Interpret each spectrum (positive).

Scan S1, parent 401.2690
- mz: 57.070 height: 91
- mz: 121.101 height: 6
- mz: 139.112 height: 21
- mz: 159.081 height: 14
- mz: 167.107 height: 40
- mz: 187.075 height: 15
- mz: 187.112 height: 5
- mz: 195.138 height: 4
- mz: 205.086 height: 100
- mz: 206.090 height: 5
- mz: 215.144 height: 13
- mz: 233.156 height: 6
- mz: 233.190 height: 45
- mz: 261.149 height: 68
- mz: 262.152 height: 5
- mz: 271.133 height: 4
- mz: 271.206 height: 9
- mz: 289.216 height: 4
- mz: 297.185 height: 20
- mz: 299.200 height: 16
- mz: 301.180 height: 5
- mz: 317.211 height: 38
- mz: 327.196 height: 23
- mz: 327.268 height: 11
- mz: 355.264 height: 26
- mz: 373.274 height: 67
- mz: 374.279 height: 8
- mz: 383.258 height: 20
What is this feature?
C25H37O4+; most likely C25H36O4 as [M+H]+. No structure assigned. Observed at 304 s.
Peaks: 383.258 C25H35O3+; 373.274 C24H37O3+; 355.264 C24H35O2+; 327.268 C23H35O+; 327.196 C21H27O3+; 317.211 C20H29O3+; 301.180 C19H25O3+; 299.200 C20H27O2+; 297.185 C20H25O2+; 289.216 C19H29O2+; 271.206 C19H27O+; 271.133 C17H19O3+; 261.149 C16H21O3+; 233.190 C16H25O+; 215.144 C15H19O+; 205.086 C12H13O3+; 195.138 C12H19O2+; 187.112 C13H15O+; 187.075 C12H11O2+; 167.107 C10H15O2+; 159.081 C11H11O+; 139.112 C9H15O+; 121.101 C9H13+; 57.070 C4H9+

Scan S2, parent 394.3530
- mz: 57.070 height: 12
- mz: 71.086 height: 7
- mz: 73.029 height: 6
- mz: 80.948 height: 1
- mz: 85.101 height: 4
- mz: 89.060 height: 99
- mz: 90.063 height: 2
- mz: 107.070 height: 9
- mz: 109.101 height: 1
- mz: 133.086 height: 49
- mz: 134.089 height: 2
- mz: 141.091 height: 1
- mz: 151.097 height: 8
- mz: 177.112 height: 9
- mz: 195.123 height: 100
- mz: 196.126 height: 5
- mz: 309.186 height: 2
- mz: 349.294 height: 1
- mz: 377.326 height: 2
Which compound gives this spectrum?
C21H48NO5+; most likely C21H44O5 as [M+NH4]+. No structure assigned. Likely class: Organooxygen compounds. Observed at 308 s.
Ranked candidates for C21H44O5 [M+NH4]+: 2-[2-[2-(2-tridecoxyethoxy)ethoxy]ethoxy]ethanol, CCCCCCCCCCCCCOCCOCCOCCOCCO, p=0.30; 2-[2-[2-[2-(11-methyldodecoxy)ethoxy]ethoxy]ethoxy]ethanol, CC(C)CCCCCCCCCCOCCOCCOCCOCCO, p=0.05; none of these, p=0.65
Peaks: 195.123 C8H19O5+; 151.097 C6H15O4+; 107.070 C4H11O3+; 73.029 C3H5O2+; 71.086 C5H11+; 57.070 C4H9+

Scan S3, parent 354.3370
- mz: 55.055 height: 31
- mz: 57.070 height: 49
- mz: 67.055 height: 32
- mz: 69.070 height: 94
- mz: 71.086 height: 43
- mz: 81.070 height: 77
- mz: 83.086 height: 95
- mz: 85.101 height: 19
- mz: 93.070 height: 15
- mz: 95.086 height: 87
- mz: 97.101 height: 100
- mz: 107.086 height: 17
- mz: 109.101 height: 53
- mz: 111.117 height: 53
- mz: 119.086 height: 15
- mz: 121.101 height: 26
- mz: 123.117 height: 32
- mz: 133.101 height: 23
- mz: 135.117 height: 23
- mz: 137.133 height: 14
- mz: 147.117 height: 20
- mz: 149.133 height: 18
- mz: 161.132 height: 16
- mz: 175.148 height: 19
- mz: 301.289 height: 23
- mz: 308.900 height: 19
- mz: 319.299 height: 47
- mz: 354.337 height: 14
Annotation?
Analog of FA 22:1 amide; mass difference +15.9949, +O. 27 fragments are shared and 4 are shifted. That gives C22H43NO2 ([M+H]+). Probably an extra oxygen (hydroxylated or oxidized form); the site is not known. The link is tentative. Observed at 326 s.
Peaks: 354.337 C22H44NO2+ (precursor); 319.299 C22H39O+; 149.133 C11H17+; 137.133 C10H17+; 135.117 C10H15+; 123.117 C9H15+; 121.101 C9H13+; 111.117 C8H15+; 109.101 C8H13+; 107.086 C8H11+; 97.101 C7H13+; 95.086 C7H11+; 93.070 C7H9+; 85.101 C6H13+; 83.086 C6H11+; 81.070 C6H9+; 71.086 C5H11+; 69.070 C5H9+; 67.055 C5H7+; 57.070 C4H9+; 55.055 C4H7+

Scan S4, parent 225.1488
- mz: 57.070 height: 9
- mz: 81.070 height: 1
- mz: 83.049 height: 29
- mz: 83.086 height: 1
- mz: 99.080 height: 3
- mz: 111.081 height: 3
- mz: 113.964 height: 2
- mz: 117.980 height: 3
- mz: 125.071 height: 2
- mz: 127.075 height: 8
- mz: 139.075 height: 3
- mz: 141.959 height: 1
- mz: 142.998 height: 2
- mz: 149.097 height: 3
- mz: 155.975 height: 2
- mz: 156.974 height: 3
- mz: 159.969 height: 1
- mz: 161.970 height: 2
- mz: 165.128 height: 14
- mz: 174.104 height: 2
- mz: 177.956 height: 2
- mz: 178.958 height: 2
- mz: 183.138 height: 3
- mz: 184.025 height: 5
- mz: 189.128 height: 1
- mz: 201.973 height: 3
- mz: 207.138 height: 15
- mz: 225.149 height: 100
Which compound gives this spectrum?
Composition C13H21O3+; not identified further. Observed at 326 s.
Peaks: 225.149 C13H21O3+ (precursor); 207.138 C13H19O2+; 189.128 C13H17O+; 183.138 C11H19O2+; 165.128 C11H17O+; 149.097 C10H13O+; 139.075 C8H11O2+; 127.075 C7H11O2+; 111.081 C7H11O+; 99.080 C6H11O+; 83.086 C6H11+; 83.049 C5H7O+; 81.070 C6H9+; 57.070 C4H9+

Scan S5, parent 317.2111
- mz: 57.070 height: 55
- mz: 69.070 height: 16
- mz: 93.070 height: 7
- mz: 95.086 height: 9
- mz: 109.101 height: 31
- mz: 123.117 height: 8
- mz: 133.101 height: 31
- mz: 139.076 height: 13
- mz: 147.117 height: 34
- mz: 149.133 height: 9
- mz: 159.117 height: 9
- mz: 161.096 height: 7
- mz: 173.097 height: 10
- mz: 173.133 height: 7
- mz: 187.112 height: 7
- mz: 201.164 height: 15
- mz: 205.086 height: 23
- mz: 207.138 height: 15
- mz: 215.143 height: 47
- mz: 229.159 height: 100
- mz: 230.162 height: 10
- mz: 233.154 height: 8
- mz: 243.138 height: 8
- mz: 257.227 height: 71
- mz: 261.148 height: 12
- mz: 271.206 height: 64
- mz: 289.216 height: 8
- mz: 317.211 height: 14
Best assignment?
Composition C20H29O3+; not identified further. Observed at 330 s.
Peaks: 317.211 C20H29O3+ (precursor); 289.216 C19H29O2+; 271.206 C19H27O+; 261.148 C16H21O3+; 243.138 C16H19O2+; 233.154 C15H21O2+; 229.159 C16H21O+; 215.143 C15H19O+; 207.138 C13H19O2+; 205.086 C12H13O3+; 201.164 C15H21+; 187.112 C13H15O+; 173.133 C13H17+; 173.097 C12H13O+; 161.096 C11H13O+; 159.117 C12H15+; 149.133 C11H17+; 147.117 C11H15+; 139.076 C8H11O2+; 133.101 C10H13+; 123.117 C9H15+; 109.101 C8H13+; 95.086 C7H11+; 93.070 C7H9+; 69.070 C5H9+; 57.070 C4H9+

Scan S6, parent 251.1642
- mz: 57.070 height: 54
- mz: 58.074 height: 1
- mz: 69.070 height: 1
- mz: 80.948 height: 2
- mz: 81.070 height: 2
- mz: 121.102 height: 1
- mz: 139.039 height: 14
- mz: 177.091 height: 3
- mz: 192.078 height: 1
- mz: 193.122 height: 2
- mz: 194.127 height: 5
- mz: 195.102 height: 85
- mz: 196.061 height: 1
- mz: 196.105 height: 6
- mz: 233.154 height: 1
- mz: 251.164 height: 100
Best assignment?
C15H23O3+; most likely C15H22O3 as [M+H]+. No structure assigned. Likely class: Benzene and substituted derivatives. Observed at 315 s.
Ranked candidates for C15H22O3 [M+H]+: 3,5-Di-Tert-Butyl-4-Hydroxybenzoic Acid, CC(C)(C)c1cc(C(=O)O)cc(C(C)(C)C)c1O, p=0.30; none of these, p=0.70
Peaks: 251.164 C15H23O3+ (precursor); 195.102 C11H15O3+; 139.039 C7H7O3+; 57.070 C4H9+

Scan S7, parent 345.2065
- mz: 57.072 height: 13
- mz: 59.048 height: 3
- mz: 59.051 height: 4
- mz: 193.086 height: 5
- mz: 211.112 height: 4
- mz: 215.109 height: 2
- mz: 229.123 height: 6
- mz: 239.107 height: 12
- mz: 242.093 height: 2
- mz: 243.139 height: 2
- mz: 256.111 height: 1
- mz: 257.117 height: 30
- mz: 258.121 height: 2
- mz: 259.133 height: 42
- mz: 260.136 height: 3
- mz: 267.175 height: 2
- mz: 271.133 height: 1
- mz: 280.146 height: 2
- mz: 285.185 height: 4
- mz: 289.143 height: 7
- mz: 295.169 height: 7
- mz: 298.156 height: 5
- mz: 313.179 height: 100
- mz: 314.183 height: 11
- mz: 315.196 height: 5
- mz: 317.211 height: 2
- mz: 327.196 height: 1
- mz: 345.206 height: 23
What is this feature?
Composition C21H29O4+; not identified further. Observed at 317 s.
Peaks: 345.206 C21H29O4+ (precursor); 315.196 C20H27O3+; 313.179 C20H25O3+; 295.169 C20H23O2+; 289.143 C17H21O4+; 259.133 C16H19O3+; 257.117 C16H17O3+; 229.123 C15H17O2+; 211.112 C15H15O+; 193.086 C11H13O3+

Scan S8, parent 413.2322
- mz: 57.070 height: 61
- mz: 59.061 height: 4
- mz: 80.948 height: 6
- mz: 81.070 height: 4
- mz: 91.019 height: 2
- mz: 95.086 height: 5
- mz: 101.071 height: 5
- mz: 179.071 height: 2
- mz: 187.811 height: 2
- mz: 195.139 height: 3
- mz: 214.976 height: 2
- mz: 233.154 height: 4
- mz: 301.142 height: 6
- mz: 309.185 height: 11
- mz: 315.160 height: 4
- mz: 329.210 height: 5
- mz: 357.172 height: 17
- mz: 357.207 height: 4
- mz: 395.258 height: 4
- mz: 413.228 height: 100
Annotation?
Unassigned. Observed at 308 s.

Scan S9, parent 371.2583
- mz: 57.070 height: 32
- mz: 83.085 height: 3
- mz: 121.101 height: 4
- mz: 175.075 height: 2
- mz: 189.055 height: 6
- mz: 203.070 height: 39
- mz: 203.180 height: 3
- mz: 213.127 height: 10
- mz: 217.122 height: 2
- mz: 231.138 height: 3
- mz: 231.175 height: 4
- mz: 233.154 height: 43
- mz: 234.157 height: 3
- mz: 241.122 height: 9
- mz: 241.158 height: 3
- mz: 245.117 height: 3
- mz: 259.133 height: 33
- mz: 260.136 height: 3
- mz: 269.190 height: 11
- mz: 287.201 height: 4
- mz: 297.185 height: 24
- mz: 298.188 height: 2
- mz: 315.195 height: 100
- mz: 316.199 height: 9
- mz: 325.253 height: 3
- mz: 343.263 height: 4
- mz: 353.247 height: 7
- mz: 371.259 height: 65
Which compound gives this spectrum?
Composition C24H35O3+; not identified further. Observed at 319 s.
Peaks: 371.259 C24H35O3+ (precursor); 353.247 C24H33O2+; 315.195 C20H27O3+; 297.185 C20H25O2+; 269.190 C19H25O+; 259.133 C16H19O3+; 241.122 C16H17O2+; 233.154 C15H21O2+; 213.127 C15H17O+; 203.070 C12H11O3+; 189.055 C11H9O3+; 57.070 C4H9+

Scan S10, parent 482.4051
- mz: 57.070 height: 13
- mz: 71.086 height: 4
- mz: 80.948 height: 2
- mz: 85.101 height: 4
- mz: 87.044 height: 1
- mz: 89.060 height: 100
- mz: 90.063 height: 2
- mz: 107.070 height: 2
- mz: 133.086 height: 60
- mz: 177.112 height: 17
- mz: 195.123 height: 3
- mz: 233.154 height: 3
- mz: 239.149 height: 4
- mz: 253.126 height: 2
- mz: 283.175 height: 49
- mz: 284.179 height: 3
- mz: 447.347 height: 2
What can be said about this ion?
C25H56NO7+; most likely C25H52O7 as [M+NH4]+. No structure assigned. Likely class: Organooxygen compounds. Observed at 307 s.
Ranked candidates for C25H52O7 [M+NH4]+: CCCCCCCCCCCCCOCCOCCOCCOCCOCCOCCO, p=0.28; CCCCCCCCCCCC(C)OCCOCCOCCOCCOCCOCCO (in silico), p=0.06; none of these, p=0.66
Peaks: 283.175 C12H27O7+; 239.149 C10H23O6+; 71.086 C5H11+; 57.070 C4H9+

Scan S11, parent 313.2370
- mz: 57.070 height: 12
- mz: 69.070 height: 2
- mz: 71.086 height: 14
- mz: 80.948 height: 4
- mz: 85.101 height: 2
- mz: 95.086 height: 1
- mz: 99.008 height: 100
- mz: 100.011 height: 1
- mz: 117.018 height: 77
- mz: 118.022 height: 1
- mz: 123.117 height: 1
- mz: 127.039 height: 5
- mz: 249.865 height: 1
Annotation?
C18H33O4+; most likely C18H32O4 as [M+H]+. No structure assigned. Likely class: Fatty Acyls. Observed at 330 s.
Ranked candidates for C18H32O4 [M+H]+: 4-O-dodecyl 1-O-ethyl (Z)-but-2-enedioate, CCCCCCCCCCCCOC(=O)C=CC(=O)OCC, p=0.44; 4-O-nonyl 1-O-pentyl (E)-but-2-enedioate, CCCCCCCCCOC(=O)C=CC(=O)OCCCCC, p=0.07; diheptyl (Z)-but-2-enedioate, CCCCCCCOC(=O)C=CC(=O)OCCCCCCC, p=0.05; 4-O-(2-ethylhexyl) 1-O-hexyl (Z)-but-2-enedioate, CCCCCCOC(=O)C=CC(=O)OCC(CC)CCCC, p=0.05; none of these, p=0.39
Peaks: 127.039 C6H7O3+; 117.018 C4H5O4+; 99.008 C4H3O3+; 71.086 C5H11+; 57.070 C4H9+

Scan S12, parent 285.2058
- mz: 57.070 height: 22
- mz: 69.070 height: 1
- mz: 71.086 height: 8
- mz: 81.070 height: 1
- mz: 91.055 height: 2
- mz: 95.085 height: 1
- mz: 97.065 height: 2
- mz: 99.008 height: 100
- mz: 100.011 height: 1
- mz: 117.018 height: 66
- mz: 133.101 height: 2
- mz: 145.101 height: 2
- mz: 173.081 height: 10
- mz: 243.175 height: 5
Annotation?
C16H29O4+; most likely C16H28O4 as [M+H]+. No structure assigned. Likely class: Fatty Acyls. Observed at 309 s.
Peaks: 173.081 C8H13O4+; 117.018 C4H5O4+; 99.008 C4H3O3+; 71.086 C5H11+; 57.070 C4H9+

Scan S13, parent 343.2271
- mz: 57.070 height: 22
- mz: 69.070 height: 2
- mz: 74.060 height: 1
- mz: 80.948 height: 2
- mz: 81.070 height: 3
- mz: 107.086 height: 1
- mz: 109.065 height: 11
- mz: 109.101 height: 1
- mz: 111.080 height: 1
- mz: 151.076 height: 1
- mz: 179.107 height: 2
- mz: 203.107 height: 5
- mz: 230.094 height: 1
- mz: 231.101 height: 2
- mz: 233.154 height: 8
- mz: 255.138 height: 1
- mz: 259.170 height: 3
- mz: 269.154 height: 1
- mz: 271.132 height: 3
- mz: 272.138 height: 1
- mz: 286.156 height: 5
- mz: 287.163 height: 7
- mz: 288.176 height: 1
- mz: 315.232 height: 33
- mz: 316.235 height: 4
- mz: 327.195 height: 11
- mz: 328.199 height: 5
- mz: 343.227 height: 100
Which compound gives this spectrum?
Composition C22H31O3+; not identified further. Possibly formed in the source. Observed at 302 s.
Peaks: 343.227 C22H31O3+ (precursor); 327.195 C21H27O3+; 315.232 C21H31O2+; 287.163 C18H23O3+; 286.156 C18H22O3+•; 271.132 C17H19O3+; 269.154 C18H21O2+; 259.170 C17H23O2+; 233.154 C15H21O2+; 231.101 C14H15O3+; 203.107 C13H15O2+; 179.107 C11H15O2+; 109.065 C7H9O+; 107.086 C8H11+; 81.070 C6H9+; 69.070 C5H9+; 57.070 C4H9+

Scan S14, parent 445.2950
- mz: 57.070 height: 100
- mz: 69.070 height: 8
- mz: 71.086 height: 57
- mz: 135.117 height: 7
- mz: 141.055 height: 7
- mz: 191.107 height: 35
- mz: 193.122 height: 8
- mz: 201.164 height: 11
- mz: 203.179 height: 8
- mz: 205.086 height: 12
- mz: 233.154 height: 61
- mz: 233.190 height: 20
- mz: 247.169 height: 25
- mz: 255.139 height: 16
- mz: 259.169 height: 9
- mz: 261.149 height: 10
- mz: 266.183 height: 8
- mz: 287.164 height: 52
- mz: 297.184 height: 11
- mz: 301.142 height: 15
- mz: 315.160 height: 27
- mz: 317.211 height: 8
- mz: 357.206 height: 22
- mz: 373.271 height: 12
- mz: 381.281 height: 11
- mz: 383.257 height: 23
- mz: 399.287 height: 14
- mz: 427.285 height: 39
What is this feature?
Composition C27H41O5+; not identified further. Observed at 303 s.
Peaks: 427.285 C27H39O4+; 383.257 C25H35O3+; 381.281 C26H37O2+; 357.206 C22H29O4+; 317.211 C20H29O3+; 315.160 C19H23O4+; 301.142 C18H21O4+; 297.184 C20H25O2+; 287.164 C18H23O3+; 261.149 C16H21O3+; 259.169 C17H23O2+; 255.139 C17H19O2+; 247.169 C16H23O2+; 233.190 C16H25O+; 233.154 C15H21O2+; 205.086 C12H13O3+; 203.179 C15H23+; 201.164 C15H21+; 193.122 C12H17O2+; 191.107 C12H15O2+; 141.055 C7H9O3+; 135.117 C10H15+; 71.086 C5H11+; 69.070 C5H9+; 57.070 C4H9+

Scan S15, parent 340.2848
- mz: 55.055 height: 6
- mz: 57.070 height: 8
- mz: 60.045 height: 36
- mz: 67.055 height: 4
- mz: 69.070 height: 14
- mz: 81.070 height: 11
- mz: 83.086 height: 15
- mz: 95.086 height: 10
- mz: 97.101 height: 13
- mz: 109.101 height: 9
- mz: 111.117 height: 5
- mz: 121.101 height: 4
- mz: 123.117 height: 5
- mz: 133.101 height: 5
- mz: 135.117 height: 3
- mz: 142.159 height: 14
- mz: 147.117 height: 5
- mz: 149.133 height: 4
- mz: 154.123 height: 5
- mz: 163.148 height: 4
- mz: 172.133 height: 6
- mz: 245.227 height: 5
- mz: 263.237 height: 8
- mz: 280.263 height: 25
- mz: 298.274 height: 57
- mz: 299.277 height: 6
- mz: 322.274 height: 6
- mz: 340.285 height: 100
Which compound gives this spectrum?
C20H38NO3+; most likely C20H37NO3 as [M+H]+. No structure assigned. Likely class: Fatty Acyls. Observed at 299 s.
Peaks: 340.285 C20H38NO3+ (precursor); 322.274 C20H36NO2+; 298.274 C18H36NO2+; 280.263 C18H34NO+; 263.237 C18H31O+; 245.227 C18H29+; 172.133 C9H18NO2+; 163.148 C12H19+; 154.123 C9H16NO+; 149.133 C11H17+; 147.117 C11H15+; 142.159 C9H20N+; 135.117 C10H15+; 133.101 C10H13+; 123.117 C9H15+; 121.101 C9H13+; 111.117 C8H15+; 109.101 C8H13+; 97.101 C7H13+; 95.086 C7H11+; 83.086 C6H11+; 81.070 C6H9+; 69.070 C5H9+; 67.055 C5H7+; 60.045 C2H6NO+; 57.070 C4H9+; 55.055 C4H7+

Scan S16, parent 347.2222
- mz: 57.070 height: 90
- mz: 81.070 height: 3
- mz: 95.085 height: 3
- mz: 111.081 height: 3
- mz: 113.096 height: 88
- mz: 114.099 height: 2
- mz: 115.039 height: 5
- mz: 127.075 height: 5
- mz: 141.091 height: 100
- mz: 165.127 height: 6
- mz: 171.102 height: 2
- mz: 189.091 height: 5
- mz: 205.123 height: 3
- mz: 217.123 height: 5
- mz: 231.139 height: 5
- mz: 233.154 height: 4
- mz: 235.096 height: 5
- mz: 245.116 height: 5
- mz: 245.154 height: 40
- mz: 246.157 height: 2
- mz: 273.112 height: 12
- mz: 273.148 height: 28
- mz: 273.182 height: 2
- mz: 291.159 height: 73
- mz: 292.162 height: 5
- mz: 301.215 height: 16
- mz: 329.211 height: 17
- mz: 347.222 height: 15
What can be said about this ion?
Composition C21H31O4+; not identified further. Observed at 303 s.
Peaks: 347.222 C21H31O4+ (precursor); 329.211 C21H29O3+; 301.215 C20H29O2+; 291.159 C17H23O4+; 273.148 C17H21O3+; 245.154 C16H21O2+; 235.096 C13H15O4+; 233.154 C15H21O2+; 231.139 C15H19O2+; 217.123 C14H17O2+; 189.091 C12H13O2+; 165.127 C11H17O+; 141.091 C8H13O2+; 127.075 C7H11O2+; 115.039 C5H7O3+; 113.096 C7H13O+; 57.070 C4H9+

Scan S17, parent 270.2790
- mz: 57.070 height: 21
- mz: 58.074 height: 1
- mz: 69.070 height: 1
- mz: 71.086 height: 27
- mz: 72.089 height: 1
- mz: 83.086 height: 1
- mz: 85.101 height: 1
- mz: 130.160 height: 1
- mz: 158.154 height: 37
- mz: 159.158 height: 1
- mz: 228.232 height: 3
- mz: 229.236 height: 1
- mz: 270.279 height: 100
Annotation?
C17H36NO+; most likely C17H35NO as [M+H]+. No structure assigned. Observed at 323 s.
Ranked candidates for C17H35NO [M+H]+: N,N-bis(2-ethylhexyl)formamide, CCCCC(CC)CN(C=O)CC(CC)CCCC, p=0.28; N,N-dioctylformamide, CCCCCCCCN(C=O)CCCCCCCC, p=0.06; N-octylnonanamide, CCCCCCCCNC(=O)CCCCCCCC, p=0.04; none of these, p=0.62
Peaks: 270.279 C17H36NO+ (precursor); 228.232 C14H30NO+; 158.154 C9H20NO+; 71.086 C5H11+; 57.070 C4H9+

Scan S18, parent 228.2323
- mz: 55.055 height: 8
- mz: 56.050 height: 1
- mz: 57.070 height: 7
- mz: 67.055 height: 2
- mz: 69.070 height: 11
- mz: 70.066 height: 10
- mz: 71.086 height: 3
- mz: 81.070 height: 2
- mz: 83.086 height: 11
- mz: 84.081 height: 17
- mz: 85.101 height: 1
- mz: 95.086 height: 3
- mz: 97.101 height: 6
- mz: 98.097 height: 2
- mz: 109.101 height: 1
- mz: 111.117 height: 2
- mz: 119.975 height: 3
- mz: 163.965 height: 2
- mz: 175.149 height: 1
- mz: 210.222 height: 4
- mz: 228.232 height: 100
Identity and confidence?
C14H30NO+; most likely C14H29NO as [M+H]+. No structure assigned. Observed at 322 s.
Peaks: 228.232 C14H30NO+ (precursor); 210.222 C14H28N+; 111.117 C8H15+; 109.101 C8H13+; 98.097 C6H12N+; 97.101 C7H13+; 95.086 C7H11+; 85.101 C6H13+; 84.081 C5H10N+; 83.086 C6H11+; 81.070 C6H9+; 71.086 C5H11+; 70.066 C4H8N+; 69.070 C5H9+; 67.055 C5H7+; 57.070 C4H9+; 56.050 C3H6N+; 55.055 C4H7+

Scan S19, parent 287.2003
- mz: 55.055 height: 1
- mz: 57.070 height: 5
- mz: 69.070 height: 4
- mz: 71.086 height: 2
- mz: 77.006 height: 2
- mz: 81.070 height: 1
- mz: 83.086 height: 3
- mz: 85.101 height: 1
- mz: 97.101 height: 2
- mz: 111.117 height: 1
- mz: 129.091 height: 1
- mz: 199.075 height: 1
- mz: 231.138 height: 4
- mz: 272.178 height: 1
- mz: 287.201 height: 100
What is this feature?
Best ion formula, uncertain: C19H27O2+. Observed at 302 s.
Peaks: 287.201 C19H27O2+ (precursor); 272.178 C18H24O2+•; 231.138 C15H19O2+; 129.091 C7H13O2+; 111.117 C8H15+; 97.101 C7H13+; 85.101 C6H13+; 83.086 C6H11+; 81.070 C6H9+; 71.086 C5H11+; 69.070 C5H9+; 57.070 C4H9+; 55.055 C4H7+

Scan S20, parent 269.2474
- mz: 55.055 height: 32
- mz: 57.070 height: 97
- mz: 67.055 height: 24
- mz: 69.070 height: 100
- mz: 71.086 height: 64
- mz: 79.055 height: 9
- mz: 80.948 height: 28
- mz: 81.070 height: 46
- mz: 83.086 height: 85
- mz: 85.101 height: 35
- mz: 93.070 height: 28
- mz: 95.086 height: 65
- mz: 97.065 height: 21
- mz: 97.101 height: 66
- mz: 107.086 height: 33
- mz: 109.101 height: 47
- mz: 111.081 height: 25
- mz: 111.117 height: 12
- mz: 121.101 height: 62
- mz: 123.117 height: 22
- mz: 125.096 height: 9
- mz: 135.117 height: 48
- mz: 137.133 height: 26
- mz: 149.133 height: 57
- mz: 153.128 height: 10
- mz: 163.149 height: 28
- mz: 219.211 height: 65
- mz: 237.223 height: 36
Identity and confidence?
Composition C17H33O2+; not identified further. Observed at 312 s.
Ranked candidates for C17H34O3 [M+H-H2O]+: methyl 7-hydroxyhexadecanoate, CCCCCCCCCC(O)CCCCCC(=O)OC, p=0.07; methyl 10-hydroxyhexadecanoate, CCCCCCC(O)CCCCCCCCC(=O)OC, p=0.07; methyl 8-hydroxyhexadecanoate, CCCCCCCCC(O)CCCCCCC(=O)OC, p=0.06; methyl 6-hydroxyhexadecanoate, CCCCCCCCCCC(O)CCCCC(=O)OC, p=0.05; methyl 9-hydroxyhexadecanoate, CCCCCCCC(O)CCCCCCCC(=O)OC, p=0.03; none of these, p=0.72
Peaks: 237.223 C16H29O+; 219.211 C16H27+; 153.128 C10H17O+; 137.133 C10H17+; 135.117 C10H15+; 125.096 C8H13O+; 123.117 C9H15+; 121.101 C9H13+; 111.117 C8H15+; 111.081 C7H11O+; 109.101 C8H13+; 107.086 C8H11+; 97.101 C7H13+; 97.065 C6H9O+; 95.086 C7H11+; 93.070 C7H9+; 85.101 C6H13+; 83.086 C6H11+; 81.070 C6H9+; 79.055 C6H7+; 71.086 C5H11+; 69.070 C5H9+; 67.055 C5H7+; 57.070 C4H9+; 55.055 C4H7+

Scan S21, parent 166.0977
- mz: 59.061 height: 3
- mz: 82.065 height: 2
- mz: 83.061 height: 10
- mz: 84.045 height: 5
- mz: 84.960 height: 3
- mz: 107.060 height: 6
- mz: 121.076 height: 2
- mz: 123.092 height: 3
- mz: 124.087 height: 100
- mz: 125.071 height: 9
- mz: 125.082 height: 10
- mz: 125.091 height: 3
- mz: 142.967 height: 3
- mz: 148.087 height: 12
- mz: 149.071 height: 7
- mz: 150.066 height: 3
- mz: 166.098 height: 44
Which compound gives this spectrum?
C8H12N3O+; most likely C8H11N3O as [M+H]+. No structure assigned. Observed at 316 s.
Ranked candidates for C8H11N3O [M+H]+: N-(2,5-dimethylpyrimidin-4-yl)acetamide, CC(=O)Nc1nc(C)ncc1C (in silico), p=0.09; CC(=O)Nc1cnc(C)nc1C (in silico), p=0.04; CC(=O)Nc1nc(C)cnc1C (in silico), p=0.04; none of these, p=0.83
Peaks: 166.098 C8H12N3O+ (precursor); 149.071 C8H9N2O+; 148.087 C8H10N3+; 125.071 C6H9N2O+; 124.087 C6H10N3+; 107.060 C6H7N2+; 84.045 C4H6NO+; 83.061 C4H7N2+

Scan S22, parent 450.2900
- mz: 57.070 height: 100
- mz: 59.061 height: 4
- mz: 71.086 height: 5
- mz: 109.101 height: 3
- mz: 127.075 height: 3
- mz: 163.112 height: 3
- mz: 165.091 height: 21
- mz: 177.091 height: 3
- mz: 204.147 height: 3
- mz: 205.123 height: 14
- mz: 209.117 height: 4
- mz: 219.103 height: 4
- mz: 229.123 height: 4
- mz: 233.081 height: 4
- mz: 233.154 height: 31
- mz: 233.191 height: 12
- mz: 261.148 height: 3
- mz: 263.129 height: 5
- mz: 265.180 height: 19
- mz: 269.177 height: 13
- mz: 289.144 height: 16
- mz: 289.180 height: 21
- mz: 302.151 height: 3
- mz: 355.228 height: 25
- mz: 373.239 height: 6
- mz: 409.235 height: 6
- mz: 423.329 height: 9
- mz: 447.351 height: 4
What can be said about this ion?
Unassigned. Observed at 311 s.

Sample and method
Source given for the study: environmental samples
MS platform: Q Exactive
Preparation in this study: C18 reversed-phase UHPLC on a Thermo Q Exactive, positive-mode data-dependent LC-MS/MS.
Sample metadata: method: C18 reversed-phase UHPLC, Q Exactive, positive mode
Title: EMP 500 Metabolomics
Keywords: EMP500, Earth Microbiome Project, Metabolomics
